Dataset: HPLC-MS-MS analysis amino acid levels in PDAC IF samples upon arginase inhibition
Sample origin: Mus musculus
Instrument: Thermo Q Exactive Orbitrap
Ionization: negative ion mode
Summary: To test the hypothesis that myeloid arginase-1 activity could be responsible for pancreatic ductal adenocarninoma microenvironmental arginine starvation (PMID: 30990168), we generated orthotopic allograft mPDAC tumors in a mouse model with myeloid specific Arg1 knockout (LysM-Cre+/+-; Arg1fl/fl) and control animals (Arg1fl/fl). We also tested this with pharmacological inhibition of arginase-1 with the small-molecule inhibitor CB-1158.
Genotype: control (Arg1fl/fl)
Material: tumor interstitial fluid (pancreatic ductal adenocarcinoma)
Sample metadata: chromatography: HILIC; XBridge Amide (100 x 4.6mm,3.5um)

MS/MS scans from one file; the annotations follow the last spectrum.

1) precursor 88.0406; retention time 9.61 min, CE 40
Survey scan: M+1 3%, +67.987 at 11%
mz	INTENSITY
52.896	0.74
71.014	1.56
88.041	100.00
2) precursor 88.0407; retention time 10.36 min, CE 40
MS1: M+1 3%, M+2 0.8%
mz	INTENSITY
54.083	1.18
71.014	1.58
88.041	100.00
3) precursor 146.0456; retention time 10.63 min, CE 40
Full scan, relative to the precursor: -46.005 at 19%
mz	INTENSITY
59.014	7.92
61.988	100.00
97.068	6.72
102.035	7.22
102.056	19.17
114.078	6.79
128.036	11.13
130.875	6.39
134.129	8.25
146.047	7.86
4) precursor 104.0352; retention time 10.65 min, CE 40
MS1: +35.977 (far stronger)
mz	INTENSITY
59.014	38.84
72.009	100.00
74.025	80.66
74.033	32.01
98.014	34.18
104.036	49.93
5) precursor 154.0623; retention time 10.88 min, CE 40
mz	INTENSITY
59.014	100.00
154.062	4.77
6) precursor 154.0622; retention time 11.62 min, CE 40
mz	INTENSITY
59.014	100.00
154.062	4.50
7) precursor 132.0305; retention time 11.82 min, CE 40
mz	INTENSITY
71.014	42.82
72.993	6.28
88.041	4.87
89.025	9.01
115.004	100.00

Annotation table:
1 (88.0406): Ion formula C3H6NO2-; adduct and structure open. Possibly formed in the source.
Peak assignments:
- 71.014 = C3H3O2-
- 88.041 = C3H6NO2- precursor
2 (88.0407): Ion formula C3H6NO2-; adduct and structure open. Possibly formed in the source.
Peak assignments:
- 71.014 = C3H3O2-
- 88.041 = C3H6NO2- precursor
3 (146.0456): Ion formula C5H8NO4-; adduct and structure open. Likely class: Carboxylic acids and derivatives.
Peak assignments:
- 59.014 = C2H3O2-
- 102.056 = C4H8NO2-
- 128.036 = C5H6NO3-
- 146.047 = C5H8NO4- precursor
4 (104.0352): Likely formula C3H7NO3 ([M-H]-, ion C3H6NO3-).
Chance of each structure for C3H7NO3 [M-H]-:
- SERINE, NC(CO)C(=O)O: 0.23
- 2,3-dihydroxypropanamide, NC(=O)C(O)CO: 0.23
- 2-hydroxy-2-methoxyacetamide, COC(O)C(N)=O: 0.08
- N-hydroxy-N-(hydroxymethyl)acetamide, CC(=O)N(O)CO: 0.04
- other: 0.42
Peak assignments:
- 59.014 = C2H3O2-
- 72.009 = C2H2NO2-
- 74.025 = C2H4NO2-
- 104.036 = C3H6NO3- precursor
5 (154.0623): Ion formula C6H8N3O2-; adduct and structure open.
Peak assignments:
- 59.014 = C2H3O2-
- 154.062 = C6H8N3O2- precursor
6 (154.0622): Ion formula C6H8N3O2-; adduct and structure open.
Peak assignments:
- 59.014 = C2H3O2-
- 154.062 = C6H8N3O2- precursor
7 (132.0305): Ion formula C4H6NO4-; adduct and structure open.
Peak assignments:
- 71.014 = C3H3O2-
- 72.993 = C2HO3-
- 88.041 = C3H6NO2-
- 89.025 = C3H5O3-
- 115.004 = C4H3O4-
